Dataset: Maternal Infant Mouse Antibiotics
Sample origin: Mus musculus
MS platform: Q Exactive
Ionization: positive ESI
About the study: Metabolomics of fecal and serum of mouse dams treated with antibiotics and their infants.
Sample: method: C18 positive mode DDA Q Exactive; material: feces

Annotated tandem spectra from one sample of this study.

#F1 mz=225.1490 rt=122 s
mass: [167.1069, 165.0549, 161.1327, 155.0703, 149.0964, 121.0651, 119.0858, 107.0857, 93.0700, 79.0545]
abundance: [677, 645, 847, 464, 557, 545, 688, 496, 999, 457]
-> The ion is C13H21O3+.
Peak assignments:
167.1069: C10H15O2+ (loss of C3H6O)
161.1327: C12H17+ (loss of CH2O2 + H2O)
155.0703: C8H11O3+ (loss of C5H10)
149.0964: C10H13O+ (loss of C3H8O2)
121.0651: C8H9O+
119.0858: C9H11+
107.0857: C8H11+
93.0700: C7H9+
79.0545: C6H7+

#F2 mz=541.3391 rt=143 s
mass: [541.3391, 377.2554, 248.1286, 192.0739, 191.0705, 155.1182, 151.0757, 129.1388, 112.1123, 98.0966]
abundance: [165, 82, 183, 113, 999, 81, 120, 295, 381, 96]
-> Ion C30H45N4O5+, likely [M+H]+ of C30H44N4O5; structure open.
Peak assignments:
541.3391: precursor
377.2554: C20H33N4O3+
248.1286: C14H18NO3+
191.0705: C11H11O3+
155.1182: C8H15N2O+
151.0757: C9H11O2+
129.1388: C7H17N2+
112.1123: C7H14N+
98.0966: C6H12N+

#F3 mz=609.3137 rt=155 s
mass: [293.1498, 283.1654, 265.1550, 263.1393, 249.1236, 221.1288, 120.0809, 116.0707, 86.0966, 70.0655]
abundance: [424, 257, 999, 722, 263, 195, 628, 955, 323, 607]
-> Ion C29H45N4O10+, likely [M+H]+ of C29H44N4O10; structure open. Class: Carboxylic acids and derivatives.
Peak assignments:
293.1498: C15H21N2O4+
283.1654: C14H23N2O4+
265.1550: C14H21N2O3+
263.1393: C14H19N2O3+
249.1236: C13H17N2O3+
221.1288: C12H17N2O2+
120.0809: C8H10N+
116.0707: C5H10NO2+
86.0966: C5H12N+
70.0655: C4H8N+

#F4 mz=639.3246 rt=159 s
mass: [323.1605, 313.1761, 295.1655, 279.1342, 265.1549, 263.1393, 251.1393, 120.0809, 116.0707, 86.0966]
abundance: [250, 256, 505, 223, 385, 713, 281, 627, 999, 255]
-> Ion C30H47N4O11+, likely [M+H]+ of C30H46N4O11; structure open. Class: Carboxylic acids and derivatives.
Chance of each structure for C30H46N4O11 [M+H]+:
CC(C)CC(NC(=O)C(NCC(=O)C(O)C(O)C(O)CO)C(C)O)C(=O)NC(Cc1ccccc1)C(=O)N1CCCC1C(=O)O (in silico), p=18%
other, p=82%
Peak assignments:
323.1605: C16H23N2O5+
313.1761: C15H25N2O5+
295.1655: C15H23N2O4+
279.1342: C14H19N2O4+
265.1549: C14H21N2O3+
263.1393: C14H19N2O3+
251.1393: C13H19N2O3+
120.0809: C8H10N+
116.0707: C5H10NO2+
86.0966: C5H12N+

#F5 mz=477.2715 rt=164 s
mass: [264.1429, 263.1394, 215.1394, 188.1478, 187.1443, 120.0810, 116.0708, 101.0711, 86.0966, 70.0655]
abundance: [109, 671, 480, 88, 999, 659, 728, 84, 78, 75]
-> Ion C24H37N4O6+, likely [M+H]+ of C24H36N4O6; structure open. Class: Polypeptides.
Chance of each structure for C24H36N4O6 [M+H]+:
CCC(C)C(NC(=O)C(N)C(C)O)C(=O)NC(Cc1ccccc1)C(=O)N1CCCC1C(=O)O (in silico), p=19%
CC(C)CC(NC(=O)C(N)C(C)O)C(=O)NC(Cc1ccccc1)C(=O)N1CCCC1C(=O)O (in silico), p=3%
other, p=78%
Peak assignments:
263.1394: C14H19N2O3+
215.1394: C10H19N2O3+
187.1443: C9H19N2O2+
120.0810: C8H10N+
116.0708: C5H10NO2+
101.0711: C4H9N2O+
86.0966: C5H12N+
70.0655: C4H8N+

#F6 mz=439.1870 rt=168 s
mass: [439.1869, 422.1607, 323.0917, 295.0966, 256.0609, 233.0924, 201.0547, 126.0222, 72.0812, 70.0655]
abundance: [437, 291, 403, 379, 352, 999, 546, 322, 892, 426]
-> Tentative composition C24H27N2O6+.
Peak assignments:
439.1869: precursor
422.1607: C24H24NO6+ (loss of NH3)
323.0917: C19H15O5+
295.0966: C18H15O4+
256.0609: C14H10NO4+
233.0924: C12H13N2O3+
201.0547: C12H9O3+
72.0812: C4H10N+
70.0655: C4H8N+

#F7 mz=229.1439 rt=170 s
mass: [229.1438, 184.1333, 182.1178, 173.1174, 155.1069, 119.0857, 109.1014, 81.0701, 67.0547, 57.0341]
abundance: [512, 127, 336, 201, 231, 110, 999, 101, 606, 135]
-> Ion C12H21O4+, likely [M+H]+ of C12H20O4; structure open.
Peak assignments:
229.1438: precursor
173.1174: C9H17O3+ (loss of C3H4O)
155.1069: C9H15O2+ (loss of C3H6O2)
119.0857: C9H11+
109.1014: C8H13+
81.0701: C6H9+
67.0547: C5H7+
57.0341: C3H5O+

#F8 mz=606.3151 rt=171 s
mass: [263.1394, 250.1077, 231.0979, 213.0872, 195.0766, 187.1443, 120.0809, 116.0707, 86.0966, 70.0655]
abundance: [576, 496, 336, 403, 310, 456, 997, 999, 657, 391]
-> Ion C29H44N5O9+, likely [M+H]+ of C29H43N5O9; structure open.
Chance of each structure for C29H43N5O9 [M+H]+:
CC(C)CC(NC(=O)C(NC(=O)CCC(N)C(=O)O)C(C)O)C(=O)NC(Cc1ccccc1)C(=O)N1CCCC1C(=O)O (in silico), p=11%
CC(C)CC(NC(=O)C(NC(=O)C(N)CCC(=O)O)C(C)O)C(=O)NC(Cc1ccccc1)C(=O)N1CCCC1C(=O)O (in silico), p=6%
other, p=83%
Peak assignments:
263.1394: C14H19N2O3+
250.1077: C13H16NO4+
231.0979: C9H15N2O5+
213.0872: C9H13N2O4+
195.0766: C9H11N2O3+
187.1443: C9H19N2O2+
120.0809: C8H10N+
116.0707: C5H10NO2+
86.0966: C5H12N+
70.0655: C4H8N+

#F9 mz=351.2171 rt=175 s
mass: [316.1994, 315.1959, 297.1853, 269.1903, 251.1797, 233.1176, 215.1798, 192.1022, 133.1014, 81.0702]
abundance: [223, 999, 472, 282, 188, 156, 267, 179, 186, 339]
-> The ion is C20H31O5+.
Peak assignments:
315.1959: C20H27O3+ (loss of 2 H2O)
297.1853: C20H25O2+ (loss of 3 H2O)
269.1903: C19H25O+ (loss of CH6O4)
251.1797: C19H23+
233.1176: C14H17O3+
215.1798: C16H23+
133.1014: C10H13+
81.0702: C6H9+

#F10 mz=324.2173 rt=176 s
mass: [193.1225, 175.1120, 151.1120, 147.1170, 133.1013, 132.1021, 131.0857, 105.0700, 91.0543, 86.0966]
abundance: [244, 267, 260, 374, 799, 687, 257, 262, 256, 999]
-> Formula C18H29NO4, ion [M+H]+. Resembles JA-L-Ile (CCC=CCC1C(=O)CCC1CC(=O)NC(C(=O)O)C(C)CC) but not peak for peak; possibly an isomer.
Peak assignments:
193.1225: C12H17O2+
175.1120: C12H15O+
151.1120: C10H15O+
147.1170: C11H15+
133.1013: C10H13+
132.1021: C6H14NO2+
131.0857: C10H11+
105.0700: C8H9+
91.0543: C7H7+
86.0966: C5H12N+

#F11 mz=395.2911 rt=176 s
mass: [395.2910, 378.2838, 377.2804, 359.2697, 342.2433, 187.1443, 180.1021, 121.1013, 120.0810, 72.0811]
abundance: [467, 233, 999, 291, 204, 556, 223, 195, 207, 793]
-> Ion C22H39N2O4+, likely [M+H]+ of C22H38N2O4; structure open.
Peak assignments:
395.2910: precursor
377.2804: C22H37N2O3+ (loss of H2O)
359.2697: C22H35N2O2+ (loss of 2 H2O)
342.2433: C22H32NO2+ (loss of 2 H2O + NH3)
187.1443: C9H19N2O2+
180.1021: C10H14NO2+
120.0810: C8H10N+
72.0811: C4H10N+

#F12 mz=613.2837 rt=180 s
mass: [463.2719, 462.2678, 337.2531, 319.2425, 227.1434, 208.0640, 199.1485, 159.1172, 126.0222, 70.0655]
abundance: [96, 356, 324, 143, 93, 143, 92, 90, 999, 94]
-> Ion C26H49N2O10S2+, likely [M+NH4]+ of C26H45NO10S2; structure open. Class: Steroids and steroid derivatives.
Chance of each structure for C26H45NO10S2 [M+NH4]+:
CC(CCC(=O)NCCS(=O)(=O)O)C1CCC2C3C(OS(=O)(=O)O)C(O)C4CC(O)CCC4(C)C3CCC12C, p=14%
other, p=86%
Peak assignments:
227.1434: C16H19O+
208.0640: C7H14NO4S+
199.1485: C15H19+
159.1172: C12H15+
126.0222: C2H8NO3S+
70.0655: C4H8N+

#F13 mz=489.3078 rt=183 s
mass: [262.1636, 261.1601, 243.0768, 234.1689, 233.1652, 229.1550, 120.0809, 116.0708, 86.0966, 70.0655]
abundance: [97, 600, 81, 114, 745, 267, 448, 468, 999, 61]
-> Ion C26H41N4O5+, likely [M+H]+ of C26H40N4O5; structure open. Class: Polypeptides.
Chance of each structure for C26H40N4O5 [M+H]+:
CCC(C)C(N)C(=O)NC(Cc1ccccc1)C(=O)NC(C(=O)N1CCCC1C(=O)O)C(C)CC (in silico), p=9%
CCC(C)C(N)C(=O)NC(Cc1ccccc1)C(=O)NC(CC(C)C)C(=O)N1CCCC1C(=O)O (in silico), p=3%
CCC(C)C(NC(=O)C(Cc1ccccc1)NC(=O)C(N)CC(C)C)C(=O)N1CCCC1C(=O)O (in silico), p=3%
other, p=85%
Peak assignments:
261.1601: C15H21N2O2+
243.0768: C13H11N2O3+
233.1652: C14H21N2O+
229.1550: C11H21N2O3+
120.0809: C8H10N+
116.0708: C5H10NO2+
86.0966: C5H12N+
70.0655: C4H8N+

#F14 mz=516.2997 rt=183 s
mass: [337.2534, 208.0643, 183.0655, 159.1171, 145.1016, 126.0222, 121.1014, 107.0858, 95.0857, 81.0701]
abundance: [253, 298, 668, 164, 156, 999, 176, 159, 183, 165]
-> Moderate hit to taurohyocholic acid, CC(CCC(=O)NCCS(=O)(=O)O)C1CCC2C3C(O)C(O)C4CC(O)CCC4(C)C3CCC12C; C26H45NO7S as [M+H]+. The formula is firmer than the structure. The isomer (((3a,7a,22S)-3,7,22-trihydroxy-24-oxocholan-24-yl)amino)ethanesulfonic acid (CC(CC(O)C(=O)NCCS(=O)(=O)O)C1CCC2C3C(O)CC4CC(O)CCC4(C)C3CCC12C) fits about as well.
Peak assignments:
337.2534: C24H33O+
208.0643: C7H14NO4S+
159.1171: C12H15+
145.1016: C11H13+
126.0222: C2H8NO3S+
107.0858: C8H11+
95.0857: C7H11+
81.0701: C6H9+

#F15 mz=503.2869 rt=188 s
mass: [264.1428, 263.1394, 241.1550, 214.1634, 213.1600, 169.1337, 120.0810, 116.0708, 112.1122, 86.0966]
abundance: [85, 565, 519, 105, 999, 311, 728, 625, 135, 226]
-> The ion is C26H39N4O6+.
Peak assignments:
263.1394: C14H19N2O3+
241.1550: C12H21N2O3+
213.1600: C11H21N2O2+
169.1337: C9H17N2O+
120.0810: C8H10N+
116.0708: C5H10NO2+
112.1122: C7H14N+
86.0966: C5H12N+

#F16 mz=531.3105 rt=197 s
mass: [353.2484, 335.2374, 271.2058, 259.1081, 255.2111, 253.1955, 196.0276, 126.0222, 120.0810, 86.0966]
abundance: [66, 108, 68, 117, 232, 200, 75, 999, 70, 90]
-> Ion C26H47N2O7S+, likely [M+NH4]+ of C26H43NO7S; structure open.
Peak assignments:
271.2058: C19H27O+
259.1081: C14H15N2O3+
255.2111: C19H27+
253.1955: C19H25+
196.0276: C5H10NO5S+
126.0222: C2H8NO3S+
120.0810: C8H10N+
86.0966: C5H12N+

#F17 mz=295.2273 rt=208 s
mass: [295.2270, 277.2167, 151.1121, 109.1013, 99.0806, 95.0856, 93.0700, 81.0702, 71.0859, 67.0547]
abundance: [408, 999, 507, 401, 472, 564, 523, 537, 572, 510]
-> The ion is C18H31O3+.
Peak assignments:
295.2270: precursor
277.2167: C18H29O2+ (loss of H2O)
151.1121: C10H15O+
109.1013: C8H13+
99.0806: C6H11O+
95.0856: C7H11+
93.0700: C7H9+
81.0702: C6H9+
71.0859: C5H11+
67.0547: C5H7+

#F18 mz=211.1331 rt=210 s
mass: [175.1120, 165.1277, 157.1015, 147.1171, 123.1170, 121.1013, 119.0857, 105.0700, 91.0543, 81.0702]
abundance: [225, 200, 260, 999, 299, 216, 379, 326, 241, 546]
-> The ion is C12H19O3+.
Peak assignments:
175.1120: C12H15O+ (loss of 2 H2O)
165.1277: C11H17O+ (loss of CH2O2)
157.1015: C12H13+ (loss of 3 H2O)
147.1171: C11H15+ (loss of CH2O2 + H2O)
123.1170: C9H15+ (loss of C3H4O3)
119.0857: C9H11+ (loss of C3H8O3)
105.0700: C8H9+
91.0543: C7H7+
81.0702: C6H9+

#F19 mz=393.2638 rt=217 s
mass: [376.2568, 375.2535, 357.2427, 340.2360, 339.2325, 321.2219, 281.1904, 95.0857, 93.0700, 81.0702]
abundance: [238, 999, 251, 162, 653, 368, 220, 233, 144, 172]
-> The ion is C23H37O5+.
Peak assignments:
375.2535: C23H35O4+ (loss of H2O)
357.2427: C23H33O3+ (loss of 2 H2O)
339.2325: C23H31O2+ (loss of 3 H2O)
321.2219: C23H29O+ (loss of H8O4)
281.1904: C20H25O+
95.0857: C7H11+
93.0700: C7H9+
81.0702: C6H9+

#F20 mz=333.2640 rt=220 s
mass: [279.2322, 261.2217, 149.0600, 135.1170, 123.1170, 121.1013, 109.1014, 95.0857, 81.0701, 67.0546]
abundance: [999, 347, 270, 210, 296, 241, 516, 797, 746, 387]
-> Ion C18H37O5+, likely [M+H]+ of C18H36O5; structure open. Class: Fatty Acyls.
Chance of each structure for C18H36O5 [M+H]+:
CCCCCC(O)C(O)CC(O)CCCCCCCCC(=O)O (in silico), p=5%
9,10,13-trihydroxystearic acid, CCCCCC(O)CCC(O)C(O)CCCCCCCC(=O)O, p=4%
9,12,13-trihydroxyoctadecanoic acid, CCCCCC(O)C(O)CCC(O)CCCCCCCC(=O)O (in silico), p=3%
other, p=88%
Peak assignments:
279.2322: C18H31O2+ (loss of 3 H2O)
261.2217: C18H29O+ (loss of H8O4)
135.1170: C10H15+
123.1170: C9H15+
109.1014: C8H13+
95.0857: C7H11+
81.0701: C6H9+
67.0546: C5H7+
